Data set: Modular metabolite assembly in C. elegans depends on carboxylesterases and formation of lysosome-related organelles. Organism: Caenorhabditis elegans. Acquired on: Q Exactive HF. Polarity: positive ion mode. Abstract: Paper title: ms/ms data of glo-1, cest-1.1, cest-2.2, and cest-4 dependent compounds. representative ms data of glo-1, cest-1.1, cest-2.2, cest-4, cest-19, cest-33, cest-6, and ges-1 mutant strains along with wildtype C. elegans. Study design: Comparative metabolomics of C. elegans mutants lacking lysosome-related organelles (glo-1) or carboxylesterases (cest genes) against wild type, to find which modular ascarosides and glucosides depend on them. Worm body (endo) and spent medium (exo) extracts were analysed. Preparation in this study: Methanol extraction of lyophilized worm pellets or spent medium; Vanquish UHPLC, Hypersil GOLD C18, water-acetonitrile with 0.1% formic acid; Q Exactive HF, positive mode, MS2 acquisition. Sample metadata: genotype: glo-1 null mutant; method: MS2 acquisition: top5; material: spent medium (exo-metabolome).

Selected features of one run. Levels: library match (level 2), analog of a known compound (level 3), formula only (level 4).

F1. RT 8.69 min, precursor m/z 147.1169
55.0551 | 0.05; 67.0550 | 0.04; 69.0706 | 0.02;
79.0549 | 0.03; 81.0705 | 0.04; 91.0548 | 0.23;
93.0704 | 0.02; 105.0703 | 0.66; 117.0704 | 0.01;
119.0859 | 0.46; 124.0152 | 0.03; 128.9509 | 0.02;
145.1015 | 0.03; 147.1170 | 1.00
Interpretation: Composition C11H15+; not identified further.
Peaks:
- 147.1170 = C11H15+ (precursor)
- 119.0859 = C9H11+ (C2H4 lost)
- 105.0703 = C8H9+ (C3H6 lost)
- 91.0548 = C7H7+ (C4H8 lost)
- 81.0705 = C6H9+ (C5H6 lost)
- 67.0550 = C5H7+ (C6H8 lost)
- 55.0551 = C4H7+ (C7H8 lost)

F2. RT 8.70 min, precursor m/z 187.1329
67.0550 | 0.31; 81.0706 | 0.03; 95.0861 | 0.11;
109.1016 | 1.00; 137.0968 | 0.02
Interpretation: Likely formula C10H18O3 ([M+H]+, ion C10H19O3+).
Peaks:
- 109.1016 = C8H13+ (C2H6O3 lost)
- 95.0861 = C7H11+ (C3H8O3 lost)
- 67.0550 = C5H7+ (C5H12O3 lost)
Structure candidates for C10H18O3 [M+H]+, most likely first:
- Methyl 9-oxononanoate, COC(=O)CCCCCCCC=O: 17%
- none of these: 83%

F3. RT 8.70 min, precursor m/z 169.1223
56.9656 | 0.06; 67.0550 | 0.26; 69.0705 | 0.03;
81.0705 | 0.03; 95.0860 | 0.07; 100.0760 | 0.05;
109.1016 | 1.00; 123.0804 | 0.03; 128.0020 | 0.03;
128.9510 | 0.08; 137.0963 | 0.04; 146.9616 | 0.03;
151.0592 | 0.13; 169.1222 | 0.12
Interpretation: Composition C10H17O2+; not identified further.
Peaks:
- 169.1222 = C10H17O2+ (precursor)
- 109.1016 = C8H13+ (C2H4O2 lost)
- 95.0860 = C7H11+ (C3H6O2 lost)
- 67.0550 = C5H7+ (C5H10O2 lost)

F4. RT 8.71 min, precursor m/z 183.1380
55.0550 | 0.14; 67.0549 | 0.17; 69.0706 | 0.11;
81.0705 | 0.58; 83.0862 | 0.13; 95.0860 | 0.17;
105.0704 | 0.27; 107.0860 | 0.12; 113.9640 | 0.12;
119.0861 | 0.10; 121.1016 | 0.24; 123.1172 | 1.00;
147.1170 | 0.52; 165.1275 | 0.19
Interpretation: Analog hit: 3-hydroxy-4-decenoic acid | CCCCCC=CC(O)CC(=O)O | [M+H-H2O]+ | delta +14.0157 | +CH2. (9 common, 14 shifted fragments) Ion formula C11H19O2+. Likely change: one more CH2 (methylated form or homolog). The formula is firmer than the structure.
Peaks:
- 165.1275 = C11H17O+ (H2O lost)
- 147.1170 = C11H15+ (2 H2O lost)
- 123.1172 = C9H15+ (C2H4O2 lost)
- 121.1016 = C9H13+ (C2H6O2 lost)
- 119.0861 = C9H11+ (C2H8O2 lost)
- 107.0860 = C8H11+ (C3H8O2 lost)
- 105.0704 = C8H9+ (C3H10O2 lost)
- 95.0860 = C7H11+ (C4H8O2 lost)
- 83.0862 = C6H11+ (C5H8O2 lost)
- 81.0705 = C6H9+ (C5H10O2 lost)
- 69.0706 = C5H9+ (C6H10O2 lost)
- 67.0549 = C5H7+ (C6H12O2 lost)
- 55.0550 = C4H7+ (C7H12O2 lost)

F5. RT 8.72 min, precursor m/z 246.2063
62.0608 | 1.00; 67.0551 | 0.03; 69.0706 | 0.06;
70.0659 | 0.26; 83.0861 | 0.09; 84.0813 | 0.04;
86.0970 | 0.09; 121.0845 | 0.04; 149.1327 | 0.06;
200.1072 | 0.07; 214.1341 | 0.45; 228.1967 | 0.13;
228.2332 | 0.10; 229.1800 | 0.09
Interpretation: Likely formula C13H27NO3 ([M+H]+, ion C13H28NO3+).
Peaks:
- 229.1800 = C13H25O3+ (NH3 lost)
- 228.1967 = C13H26NO2+ (H2O lost)
- 149.1327 = C11H17+ (C2H11NO3 lost)
- 86.0970 = C5H12N+ (C8H16O3 lost)
- 84.0813 = C5H10N+ (C8H18O3 lost)
- 83.0861 = C6H11+ (C7H17NO3 lost)
- 70.0659 = C4H8N+ (C9H20O3 lost)
- 69.0706 = C5H9+ (C8H19NO3 lost)
- 62.0608 = C2H8NO+ (C11H20O2 lost)
Structure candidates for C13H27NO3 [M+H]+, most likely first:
- CCCCCCCCC(O)CC(=O)NCCO (in silico): 11%
- CC(O)CCCCCCCCC(=O)NCCO (in silico): 7%
- none of these: 82%

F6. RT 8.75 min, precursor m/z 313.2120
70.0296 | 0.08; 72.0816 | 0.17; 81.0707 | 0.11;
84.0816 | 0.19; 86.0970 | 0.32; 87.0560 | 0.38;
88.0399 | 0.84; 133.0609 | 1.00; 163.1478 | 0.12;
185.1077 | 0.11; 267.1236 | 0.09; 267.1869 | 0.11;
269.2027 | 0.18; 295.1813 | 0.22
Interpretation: Likely formula C16H28N2O4 ([M+H]+, ion C16H29N2O4+). Class: Carboxylic acids and derivatives.
Peaks:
- 133.0609 = C4H9N2O3+ (C12H20O lost)
- 88.0399 = C3H6NO2+
- 87.0560 = C3H7N2O+
- 86.0970 = C5H12N+
- 84.0816 = C5H10N+
- 81.0707 = C6H9+
- 72.0816 = C4H10N+
- 70.0296 = C3H4NO+

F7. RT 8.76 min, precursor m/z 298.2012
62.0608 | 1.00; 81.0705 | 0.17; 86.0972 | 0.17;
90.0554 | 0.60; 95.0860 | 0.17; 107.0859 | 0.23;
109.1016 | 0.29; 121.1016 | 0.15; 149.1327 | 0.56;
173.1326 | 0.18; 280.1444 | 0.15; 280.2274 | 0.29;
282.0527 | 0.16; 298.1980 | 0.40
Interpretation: Likely formula C16H27NO4 ([M+H]+, ion C16H28NO4+).
Peaks:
- 173.1326 = C13H17+ (C3H11NO4 lost)
- 149.1327 = C11H17+ (C5H11NO4 lost)
- 121.1016 = C9H13+ (C7H15NO4 lost)
- 109.1016 = C8H13+ (C8H15NO4 lost)
- 107.0859 = C8H11+ (C8H17NO4 lost)
- 95.0860 = C7H11+
- 90.0554 = C3H8NO2+
- 86.0972 = C5H12N+
- 81.0705 = C6H9+
- 62.0608 = C2H8NO+

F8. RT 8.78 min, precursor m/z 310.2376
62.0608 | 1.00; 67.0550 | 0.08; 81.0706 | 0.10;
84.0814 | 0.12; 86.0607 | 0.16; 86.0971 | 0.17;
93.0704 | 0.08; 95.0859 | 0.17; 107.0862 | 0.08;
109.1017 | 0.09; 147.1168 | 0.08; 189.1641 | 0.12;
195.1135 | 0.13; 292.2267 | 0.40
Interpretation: Composition C18H32NO3+; not identified further.
Peaks:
- 189.1641 = C14H21+ (C4H11NO3 lost)
- 147.1168 = C11H15+ (C7H17NO3 lost)
- 109.1017 = C8H13+
- 107.0862 = C8H11+
- 95.0859 = C7H11+
- 93.0704 = C7H9+
- 86.0971 = C5H12N+
- 86.0607 = C4H8NO+
- 84.0814 = C5H10N+
- 81.0706 = C6H9+
- 67.0550 = C5H7+
- 62.0608 = C2H8NO+

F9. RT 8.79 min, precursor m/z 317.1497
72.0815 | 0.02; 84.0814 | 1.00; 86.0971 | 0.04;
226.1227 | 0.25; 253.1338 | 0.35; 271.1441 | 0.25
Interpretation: Composition C17H21N2O4+; not identified further.
Peaks:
- 253.1338 = C16H17N2O+ (CH2O2 + H2O lost)
- 226.1227 = C15H16NO+ (C2H5NO3 lost)
- 84.0814 = C5H10N+

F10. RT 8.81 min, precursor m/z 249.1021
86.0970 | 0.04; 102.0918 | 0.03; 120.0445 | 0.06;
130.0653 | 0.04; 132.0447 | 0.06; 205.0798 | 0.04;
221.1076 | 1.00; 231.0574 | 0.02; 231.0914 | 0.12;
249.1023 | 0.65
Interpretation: Formula only (level 4): C16H12N2O, [M+H]+.
Peaks:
- 249.1023 = C16H13N2O+ (precursor)
- 221.1076 = C15H13N2+ (CO lost)
- 132.0447 = C8H6NO+ (C8H7N lost)
- 130.0653 = C9H8N+ (C7H5NO lost)
- 120.0445 = C7H6NO+ (C9H7N lost)

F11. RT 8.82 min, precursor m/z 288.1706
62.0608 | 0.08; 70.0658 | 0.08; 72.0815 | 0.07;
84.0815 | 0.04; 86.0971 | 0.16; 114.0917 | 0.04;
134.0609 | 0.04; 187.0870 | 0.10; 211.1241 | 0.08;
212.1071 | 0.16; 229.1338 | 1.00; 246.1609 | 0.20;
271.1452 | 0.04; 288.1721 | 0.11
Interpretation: Likely formula C16H21N3O2 ([M+H]+, ion C16H22N3O2+).
Peaks:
- 288.1721 = C16H22N3O2+ (precursor)
- 271.1452 = C16H19N2O2+ (NH3 lost)
- 246.1609 = C14H20N3O+ (C2H2O lost)
- 229.1338 = C14H17N2O+ (C2H5NO lost)
- 212.1071 = C14H14NO+ (C2H8N2O lost)
- 211.1241 = C14H15N2+ (C2H7NO2 lost)
- 187.0870 = C11H11N2O+ (C5H11NO lost)
- 134.0609 = C8H8NO+ (C8H14N2O lost)
- 114.0917 = C6H12NO+ (C10H10N2O lost)
- 86.0971 = C5H12N+
- 84.0815 = C5H10N+
- 72.0815 = C4H10N+
- 70.0658 = C4H8N+
- 62.0608 = C2H8NO+
Structure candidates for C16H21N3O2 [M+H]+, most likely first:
- N-(4-acetamidobutyl)-2-(1H-indol-3-yl)acetamide, CC(=O)NCCCCNC(=O)Cc1c[nH]c2ccccc12 (in silico): 20%
- none of these: 80%

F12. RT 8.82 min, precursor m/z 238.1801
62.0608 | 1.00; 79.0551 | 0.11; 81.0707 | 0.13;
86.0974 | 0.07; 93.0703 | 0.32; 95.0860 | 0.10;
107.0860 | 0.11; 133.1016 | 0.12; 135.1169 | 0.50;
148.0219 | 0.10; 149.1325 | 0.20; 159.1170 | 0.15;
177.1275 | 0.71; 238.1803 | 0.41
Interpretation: N-acylethanolamine; NAE 12:3; C14H23NO2; [M+H]+.
Peaks:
- 238.1803 = C14H24NO2+ (precursor)
- 177.1275 = C12H17O+ (C2H7NO lost)
- 159.1170 = C12H15+ (C2H9NO2 lost)
- 149.1325 = C11H17+ (C3H7NO2 lost)
- 135.1169 = C10H15+ (C4H9NO2 lost)
- 133.1016 = C10H13+ (C4H11NO2 lost)
- 107.0860 = C8H11+ (C6H13NO2 lost)
- 95.0860 = C7H11+ (C7H13NO2 lost)
- 93.0703 = C7H9+ (C7H15NO2 lost)
- 81.0707 = C6H9+ (C8H15NO2 lost)
- 79.0551 = C6H7+ (C8H17NO2 lost)
- 62.0608 = C2H8NO+ (C12H16O lost)

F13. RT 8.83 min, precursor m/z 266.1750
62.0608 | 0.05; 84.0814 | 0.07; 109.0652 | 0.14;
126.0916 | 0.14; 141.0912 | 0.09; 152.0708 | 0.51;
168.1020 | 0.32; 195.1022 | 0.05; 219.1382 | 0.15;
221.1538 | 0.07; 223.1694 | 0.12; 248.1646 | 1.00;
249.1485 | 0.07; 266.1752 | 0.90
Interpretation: Likely formula C15H23NO3 ([M+H]+, ion C15H24NO3+).
Peaks:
- 266.1752 = C15H24NO3+ (precursor)
- 248.1646 = C15H22NO2+ (H2O lost)
- 223.1694 = C14H23O2+ (HNCO lost)
- 221.1538 = C14H21O2+ (CH3NO lost)
- 219.1382 = C14H19O2+ (CH5NO lost)
- 195.1022 = C11H15O3+ (C4H9N lost)
- 168.1020 = C9H14NO2+ (C6H10O lost)
- 152.0708 = C8H10NO2+ (C7H14O lost)
- 141.0912 = C8H13O2+ (C7H11NO lost)
- 126.0916 = C7H12NO+ (C8H12O2 lost)
- 109.0652 = C7H9O+ (C8H15NO2 lost)
- 84.0814 = C5H10N+ (C10H14O3 lost)
- 62.0608 = C2H8NO+

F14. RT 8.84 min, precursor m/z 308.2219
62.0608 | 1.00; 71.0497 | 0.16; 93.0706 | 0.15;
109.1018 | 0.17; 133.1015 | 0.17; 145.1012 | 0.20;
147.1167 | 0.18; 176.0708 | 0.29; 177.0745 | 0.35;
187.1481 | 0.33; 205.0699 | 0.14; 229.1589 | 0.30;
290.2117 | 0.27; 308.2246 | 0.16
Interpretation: Composition C18H30NO3+; not identified further.
Peaks:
- 308.2246 = C18H30NO3+ (precursor)
- 290.2117 = C18H28NO2+ (H2O lost)
- 229.1589 = C16H21O+ (C2H9NO2 lost)
- 187.1481 = C14H19+ (C4H11NO3 lost)
- 147.1167 = C11H15+ (C7H15NO3 lost)
- 145.1012 = C11H13+ (C7H17NO3 lost)
- 133.1015 = C10H13+ (C8H17NO3 lost)
- 109.1018 = C8H13+ (C10H17NO3 lost)
- 93.0706 = C7H9+
- 71.0497 = C4H7O+
- 62.0608 = C2H8NO+

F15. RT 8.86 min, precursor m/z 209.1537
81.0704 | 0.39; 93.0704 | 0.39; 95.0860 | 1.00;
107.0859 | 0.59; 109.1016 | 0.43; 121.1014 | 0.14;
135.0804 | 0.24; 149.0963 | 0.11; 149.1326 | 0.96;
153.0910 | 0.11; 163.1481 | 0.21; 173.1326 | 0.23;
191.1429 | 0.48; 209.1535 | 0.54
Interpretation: Composition C13H21O2+; not identified further.
Peaks:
- 209.1535 = C13H21O2+ (precursor)
- 191.1429 = C13H19O+ (H2O lost)
- 173.1326 = C13H17+ (2 H2O lost)
- 163.1481 = C12H19+ (CH2O2 lost)
- 153.0910 = C9H13O2+ (C4H8 lost)
- 149.1326 = C11H17+ (C2H4O2 lost)
- 149.0963 = C10H13O+ (C3H8O lost)
- 135.0804 = C9H11O+ (C4H10O lost)
- 121.1014 = C9H13+ (C4H8O2 lost)
- 109.1016 = C8H13+ (C5H8O2 lost)
- 107.0859 = C8H11+ (C5H10O2 lost)
- 95.0860 = C7H11+ (C6H10O2 lost)
- 93.0704 = C7H9+ (C6H12O2 lost)
- 81.0704 = C6H9+ (C7H12O2 lost)

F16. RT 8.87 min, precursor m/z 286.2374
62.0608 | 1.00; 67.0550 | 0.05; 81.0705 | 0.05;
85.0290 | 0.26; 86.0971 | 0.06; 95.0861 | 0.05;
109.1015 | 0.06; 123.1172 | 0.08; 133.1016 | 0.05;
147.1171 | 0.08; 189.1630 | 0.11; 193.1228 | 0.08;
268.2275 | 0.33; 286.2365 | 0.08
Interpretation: Likely formula C16H31NO3 ([M+H]+, ion C16H32NO3+). Class: Organonitrogen compounds.
Peaks:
- 286.2365 = C16H32NO3+ (precursor)
- 268.2275 = C16H30NO2+ (H2O lost)
- 147.1171 = C11H15+ (C5H17NO3 lost)
- 133.1016 = C10H13+ (C6H19NO3 lost)
- 123.1172 = C9H15+ (C7H17NO3 lost)
- 109.1015 = C8H13+ (C8H19NO3 lost)
- 95.0861 = C7H11+ (C9H21NO3 lost)
- 86.0971 = C5H12N+
- 85.0290 = C4H5O2+
- 81.0705 = C6H9+
- 67.0550 = C5H7+
- 62.0608 = C2H8NO+

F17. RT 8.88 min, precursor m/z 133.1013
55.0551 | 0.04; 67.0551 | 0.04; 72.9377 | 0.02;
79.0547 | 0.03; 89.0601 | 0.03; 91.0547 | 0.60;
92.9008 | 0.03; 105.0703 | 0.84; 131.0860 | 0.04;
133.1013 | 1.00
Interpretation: Composition C10H13+; not identified further. May be an in-source fragment of F14.
Peaks:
- 133.1013 = C10H13+ (precursor)
- 105.0703 = C8H9+ (C2H4 lost)
- 91.0547 = C7H7+ (C3H6 lost)
- 67.0551 = C5H7+ (C5H6 lost)
- 55.0551 = C4H7+ (C6H6 lost)

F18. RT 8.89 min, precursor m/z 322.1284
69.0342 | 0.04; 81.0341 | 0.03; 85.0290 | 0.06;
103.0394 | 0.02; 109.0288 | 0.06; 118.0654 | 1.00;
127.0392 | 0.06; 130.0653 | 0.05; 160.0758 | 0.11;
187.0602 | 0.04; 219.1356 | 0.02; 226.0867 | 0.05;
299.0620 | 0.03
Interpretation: Composition C16H20NO6+; not identified further. Class: Nucleoside and nucleotide analogues.
Peaks:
- 226.0867 = C14H12NO2+ (C2H8O4 lost)
- 160.0758 = C10H10NO+ (C6H10O5 lost)
- 130.0653 = C9H8N+ (C7H12O6 lost)
- 127.0392 = C6H7O3+ (C10H13NO3 lost)
- 118.0654 = C8H8N+
- 109.0288 = C6H5O2+
- 85.0290 = C4H5O2+

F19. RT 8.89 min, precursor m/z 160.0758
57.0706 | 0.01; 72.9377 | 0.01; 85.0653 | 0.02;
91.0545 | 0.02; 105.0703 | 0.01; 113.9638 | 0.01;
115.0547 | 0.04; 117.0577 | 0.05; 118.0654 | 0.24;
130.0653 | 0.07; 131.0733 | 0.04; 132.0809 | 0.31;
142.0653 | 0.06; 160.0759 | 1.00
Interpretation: Putatively Indole-3-acetaldehyde (C10H9NO, [M+H]+): c1cccc2c(CC=O)c[nH]c12. Belongs to Indoles and derivatives.
Peaks:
- 160.0759 = C10H10NO+ (precursor)
- 142.0653 = C10H8N+ (H2O lost)
- 132.0809 = C9H10N+ (CO lost)
- 131.0733 = C9H9N+•
- 130.0653 = C9H8N+ indolylmethyl (quinolinium)
- 118.0654 = C8H8N+ (C2H2O lost)
- 117.0577 = C8H7N+•
- 115.0547 = C9H7+ (CH3NO lost)
- 105.0703 = C8H9+ (C2HNO lost)
- 91.0545 = C7H7+ (C3H3NO lost)

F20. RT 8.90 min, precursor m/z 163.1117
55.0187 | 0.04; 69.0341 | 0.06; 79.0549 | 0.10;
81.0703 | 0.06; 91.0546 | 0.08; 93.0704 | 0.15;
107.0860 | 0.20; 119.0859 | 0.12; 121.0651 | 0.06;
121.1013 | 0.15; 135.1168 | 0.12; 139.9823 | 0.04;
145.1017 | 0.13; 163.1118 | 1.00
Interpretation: Composition C11H15O+; not identified further.
Peaks:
- 163.1118 = C11H15O+ (precursor)
- 145.1017 = C11H13+ (H2O lost)
- 135.1168 = C10H15+ (CO lost)
- 121.1013 = C9H13+ (C2H2O lost)
- 121.0651 = C8H9O+ (C3H6 lost)
- 119.0859 = C9H11+ (C2H4O lost)
- 107.0860 = C8H11+ (C3H4O lost)
- 93.0704 = C7H9+ (C4H6O lost)
- 91.0546 = C7H7+ (C4H8O lost)
- 81.0703 = C6H9+ (C5H6O lost)
- 79.0549 = C6H7+ (C5H8O lost)
- 69.0341 = C4H5O+ (C7H10 lost)
- 55.0187 = C3H3O+ (C8H12 lost)
